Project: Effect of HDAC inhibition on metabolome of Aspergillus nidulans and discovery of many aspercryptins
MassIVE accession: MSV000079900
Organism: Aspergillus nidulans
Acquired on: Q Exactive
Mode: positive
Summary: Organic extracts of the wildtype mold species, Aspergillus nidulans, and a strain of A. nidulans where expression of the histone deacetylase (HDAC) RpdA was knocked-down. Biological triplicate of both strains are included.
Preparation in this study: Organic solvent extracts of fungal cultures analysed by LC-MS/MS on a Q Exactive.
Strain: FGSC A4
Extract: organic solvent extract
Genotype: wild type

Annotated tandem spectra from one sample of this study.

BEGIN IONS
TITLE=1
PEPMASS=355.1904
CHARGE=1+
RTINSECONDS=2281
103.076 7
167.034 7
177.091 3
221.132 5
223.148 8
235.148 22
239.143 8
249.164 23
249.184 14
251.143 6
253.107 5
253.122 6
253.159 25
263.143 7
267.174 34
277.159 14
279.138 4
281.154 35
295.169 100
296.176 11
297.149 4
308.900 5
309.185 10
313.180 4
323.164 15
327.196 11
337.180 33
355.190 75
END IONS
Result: Assigned ions: 337.180 C22H25O3+, 295.169 C20H23O2+, 281.154 C19H21O2+, 267.174 C19H23O+. Composition C22H27O4+; not identified further.

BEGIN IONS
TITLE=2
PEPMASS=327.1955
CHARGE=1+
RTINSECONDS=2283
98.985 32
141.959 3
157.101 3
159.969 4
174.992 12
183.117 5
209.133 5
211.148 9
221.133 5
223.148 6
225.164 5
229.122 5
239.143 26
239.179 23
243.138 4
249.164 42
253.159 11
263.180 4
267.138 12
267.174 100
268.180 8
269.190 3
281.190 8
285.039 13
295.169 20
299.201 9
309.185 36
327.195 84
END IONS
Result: Fragment formulas: 267.174 C19H23O+, 249.164 C19H21+. Composition C21H27O3+; not identified further.

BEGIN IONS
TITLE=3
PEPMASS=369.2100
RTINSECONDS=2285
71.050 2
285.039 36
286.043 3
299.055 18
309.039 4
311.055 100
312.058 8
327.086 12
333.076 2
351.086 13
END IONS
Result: Not annotated.

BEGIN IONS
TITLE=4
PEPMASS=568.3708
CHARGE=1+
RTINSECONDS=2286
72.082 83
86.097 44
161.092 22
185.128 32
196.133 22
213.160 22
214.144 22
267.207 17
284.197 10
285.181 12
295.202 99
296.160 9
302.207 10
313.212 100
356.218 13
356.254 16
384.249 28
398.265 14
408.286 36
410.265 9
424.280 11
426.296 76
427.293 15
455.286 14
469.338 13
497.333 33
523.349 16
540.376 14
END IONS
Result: Peaks explained: 426.296 C22H40N3O5+, 295.202 C16H27N2O3+, 72.082 C4H10N+. Likely formula C28H49N5O7 ([M+H]+, ion C28H50N5O7+).
Chance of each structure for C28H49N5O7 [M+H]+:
CCCCCCCCC1CC(=O)NCC(=O)NC(C)C(=O)NC(CC(C)C)C(=O)NC(C)C(=O)NC(C)C(=O)O1 (in silico), p=8%
Isariin C, CCCCCCC1CC(=O)NCC(=O)NC(C(C)C)C(=O)NC(CC(C)C)C(=O)NC(C)C(=O)NC(C)C(=O)O1, p=5%
CCCCCCC(C)C1CC(=O)NCC(=O)NC(C)C(=O)NC(CC(C)C)C(=O)NC(C)C(=O)NC(C)C(=O)O1 (in silico), p=3%
other, p=84%

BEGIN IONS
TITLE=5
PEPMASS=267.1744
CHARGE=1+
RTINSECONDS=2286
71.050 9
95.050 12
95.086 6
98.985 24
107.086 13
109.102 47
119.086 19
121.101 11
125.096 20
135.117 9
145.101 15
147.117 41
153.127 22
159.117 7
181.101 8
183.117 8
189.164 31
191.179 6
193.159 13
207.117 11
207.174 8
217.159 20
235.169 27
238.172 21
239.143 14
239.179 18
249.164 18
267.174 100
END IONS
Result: Peaks explained: 147.117 C11H15+, 109.102 C8H13+. Composition C19H23O+; not identified further.

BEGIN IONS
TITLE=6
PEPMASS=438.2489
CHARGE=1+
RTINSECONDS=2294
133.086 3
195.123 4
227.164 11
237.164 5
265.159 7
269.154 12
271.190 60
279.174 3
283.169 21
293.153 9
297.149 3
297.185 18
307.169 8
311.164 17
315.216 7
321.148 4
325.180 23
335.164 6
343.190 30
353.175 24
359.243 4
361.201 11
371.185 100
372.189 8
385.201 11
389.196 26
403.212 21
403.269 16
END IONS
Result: Likely formula C23H32O7 ([M+NH4]+, ion C23H36NO7+).

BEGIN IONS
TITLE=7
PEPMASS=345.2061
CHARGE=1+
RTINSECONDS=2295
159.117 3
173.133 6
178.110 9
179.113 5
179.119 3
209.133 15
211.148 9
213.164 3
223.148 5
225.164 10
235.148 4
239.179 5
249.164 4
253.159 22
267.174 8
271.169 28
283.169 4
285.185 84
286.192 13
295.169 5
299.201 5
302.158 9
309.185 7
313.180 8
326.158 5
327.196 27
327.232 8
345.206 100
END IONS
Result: Fragment formulas: 327.196 C21H27O3+, 285.185 C19H25O2+, 271.169 C18H23O2+, 253.159 C18H21O+. Likely formula C21H28O4 ([M+H]+, ion C21H29O4+).

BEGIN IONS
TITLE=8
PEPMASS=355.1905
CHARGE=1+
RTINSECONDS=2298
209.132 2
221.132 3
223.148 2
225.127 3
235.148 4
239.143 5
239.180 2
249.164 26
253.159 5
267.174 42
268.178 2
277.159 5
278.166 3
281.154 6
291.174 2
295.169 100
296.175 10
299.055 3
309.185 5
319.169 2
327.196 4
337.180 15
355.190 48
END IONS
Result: Composition C22H27O4+; not identified further.

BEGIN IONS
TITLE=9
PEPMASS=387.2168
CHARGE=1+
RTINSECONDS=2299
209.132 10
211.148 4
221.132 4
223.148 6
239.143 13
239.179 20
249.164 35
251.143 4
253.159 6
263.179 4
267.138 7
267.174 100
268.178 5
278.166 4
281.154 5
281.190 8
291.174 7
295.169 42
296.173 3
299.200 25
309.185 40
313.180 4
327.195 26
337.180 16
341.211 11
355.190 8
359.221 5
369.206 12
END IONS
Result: Peaks explained: 327.195 C21H27O3+, 309.185 C21H25O2+, 299.200 C20H27O2+, 295.169 C20H23O2+, 267.174 C19H23O+, 249.164 C19H21+. Composition C23H31O5+; not identified further.

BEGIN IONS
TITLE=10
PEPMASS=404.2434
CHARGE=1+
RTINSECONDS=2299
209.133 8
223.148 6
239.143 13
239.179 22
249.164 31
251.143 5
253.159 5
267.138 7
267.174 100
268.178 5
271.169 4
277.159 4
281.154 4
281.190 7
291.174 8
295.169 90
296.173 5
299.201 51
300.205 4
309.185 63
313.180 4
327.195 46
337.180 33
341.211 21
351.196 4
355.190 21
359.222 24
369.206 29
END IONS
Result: Assigned ions: 337.180 C22H25O3+, 327.195 C21H27O3+, 309.185 C21H25O2+, 299.201 C20H27O2+, 295.169 C20H23O2+, 267.174 C19H23O+. Composition C23H34NO5+; not identified further.

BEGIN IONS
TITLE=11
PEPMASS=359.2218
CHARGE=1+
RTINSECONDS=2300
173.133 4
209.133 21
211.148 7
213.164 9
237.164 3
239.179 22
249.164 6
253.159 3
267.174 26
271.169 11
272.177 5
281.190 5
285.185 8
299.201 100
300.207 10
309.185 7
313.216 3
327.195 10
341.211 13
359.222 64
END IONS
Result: Assigned ions: 341.211 C22H29O3+, 299.201 C20H27O2+, 271.169 C18H23O2+, 267.174 C19H23O+, 239.179 C18H23+, 209.133 C16H17+. Composition C22H31O4+; not identified further.

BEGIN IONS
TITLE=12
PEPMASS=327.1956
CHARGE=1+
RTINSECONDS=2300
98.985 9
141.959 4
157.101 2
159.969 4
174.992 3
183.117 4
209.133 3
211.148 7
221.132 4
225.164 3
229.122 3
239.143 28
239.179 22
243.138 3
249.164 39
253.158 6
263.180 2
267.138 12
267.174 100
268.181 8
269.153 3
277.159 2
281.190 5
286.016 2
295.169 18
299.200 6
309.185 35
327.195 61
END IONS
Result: Fragments: 309.185 C21H25O2+, 295.169 C20H23O2+, 267.174 C19H23O+, 249.164 C19H21+, 239.179 C18H23+, 239.143 C17H19O+. Composition C21H27O3+; not identified further.

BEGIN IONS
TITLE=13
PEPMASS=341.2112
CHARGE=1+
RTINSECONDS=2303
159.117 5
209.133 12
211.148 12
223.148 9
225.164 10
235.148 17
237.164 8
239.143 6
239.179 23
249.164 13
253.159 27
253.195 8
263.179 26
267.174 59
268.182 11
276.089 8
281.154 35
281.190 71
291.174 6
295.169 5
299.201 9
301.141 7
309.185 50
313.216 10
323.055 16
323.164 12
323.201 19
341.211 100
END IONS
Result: Assigned ions: 309.185 C21H25O2+, 281.190 C20H25O+, 267.174 C19H23O+. Composition C22H29O3+; not identified further.

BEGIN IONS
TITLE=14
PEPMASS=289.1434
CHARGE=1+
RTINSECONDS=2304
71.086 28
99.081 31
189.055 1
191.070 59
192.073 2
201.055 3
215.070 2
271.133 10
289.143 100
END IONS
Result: Fragment formulas: 191.070 C11H11O3+, 99.081 C6H11O+. Composition C17H21O4+; not identified further.

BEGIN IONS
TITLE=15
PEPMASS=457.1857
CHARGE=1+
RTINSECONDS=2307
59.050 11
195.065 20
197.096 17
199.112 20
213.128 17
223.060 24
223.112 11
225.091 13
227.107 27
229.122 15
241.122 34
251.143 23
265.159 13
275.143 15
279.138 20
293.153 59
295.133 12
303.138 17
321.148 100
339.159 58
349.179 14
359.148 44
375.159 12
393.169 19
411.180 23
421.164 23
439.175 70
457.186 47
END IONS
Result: Assigned ions: 439.175 C25H27O7+, 321.148 C21H21O3+. Composition C25H29O8+; not identified further.

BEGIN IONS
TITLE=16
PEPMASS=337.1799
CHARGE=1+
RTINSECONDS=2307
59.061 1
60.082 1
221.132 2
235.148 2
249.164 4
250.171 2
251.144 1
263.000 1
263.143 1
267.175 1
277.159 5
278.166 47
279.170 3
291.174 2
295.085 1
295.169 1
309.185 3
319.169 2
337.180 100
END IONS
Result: Assigned ions: 319.169 C22H23O2+, 309.185 C21H25O2+, 277.159 C20H21O+, 249.164 C19H21+. Tentative composition C22H25O3+.

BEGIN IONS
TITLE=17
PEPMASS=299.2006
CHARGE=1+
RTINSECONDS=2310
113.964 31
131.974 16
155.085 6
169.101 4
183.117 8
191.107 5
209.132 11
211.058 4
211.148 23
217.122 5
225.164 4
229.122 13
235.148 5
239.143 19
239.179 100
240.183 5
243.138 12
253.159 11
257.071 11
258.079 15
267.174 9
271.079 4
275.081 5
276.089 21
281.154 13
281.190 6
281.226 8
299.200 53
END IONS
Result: Main product ions: 253.159 C18H21O+, 243.138 C16H19O2+, 239.179 C18H23+, 239.143 C17H19O+, 229.122 C15H17O2+, 211.148 C16H19+. Composition C20H27O2+; not identified further.

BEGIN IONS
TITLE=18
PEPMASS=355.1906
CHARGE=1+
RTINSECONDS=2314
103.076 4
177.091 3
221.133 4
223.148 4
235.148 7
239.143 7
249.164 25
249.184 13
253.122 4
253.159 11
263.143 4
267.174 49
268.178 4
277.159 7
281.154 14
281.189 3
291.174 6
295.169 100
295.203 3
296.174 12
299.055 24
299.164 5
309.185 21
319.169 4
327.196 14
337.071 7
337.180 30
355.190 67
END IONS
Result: Peaks explained: 337.180 C22H25O3+, 295.169 C20H23O2+, 267.174 C19H23O+. Composition C22H27O4+; not identified further.

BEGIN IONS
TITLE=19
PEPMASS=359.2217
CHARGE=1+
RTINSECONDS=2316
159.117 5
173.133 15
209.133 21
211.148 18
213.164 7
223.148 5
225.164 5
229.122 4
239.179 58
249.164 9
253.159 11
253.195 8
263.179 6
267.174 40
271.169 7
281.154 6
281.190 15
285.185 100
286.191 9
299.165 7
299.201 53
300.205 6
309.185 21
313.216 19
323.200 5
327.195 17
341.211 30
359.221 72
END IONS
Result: Fragment formulas: 299.201 C20H27O2+, 285.185 C19H25O2+, 239.179 C18H23+. Composition C22H31O4+; not identified further.

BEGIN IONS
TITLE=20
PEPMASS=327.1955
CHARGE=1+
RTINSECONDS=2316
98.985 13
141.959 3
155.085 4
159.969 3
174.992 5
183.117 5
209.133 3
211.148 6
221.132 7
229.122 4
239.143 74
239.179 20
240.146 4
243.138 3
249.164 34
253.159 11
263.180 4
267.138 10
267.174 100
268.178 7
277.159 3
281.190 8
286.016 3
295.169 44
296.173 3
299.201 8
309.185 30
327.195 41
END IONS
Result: Fragment formulas: 309.185 C21H25O2+, 295.169 C20H23O2+, 267.174 C19H23O+, 249.164 C19H21+, 239.179 C18H23+, 239.143 C17H19O+. Composition C21H27O3+; not identified further. Possibly an in-source product of 19.
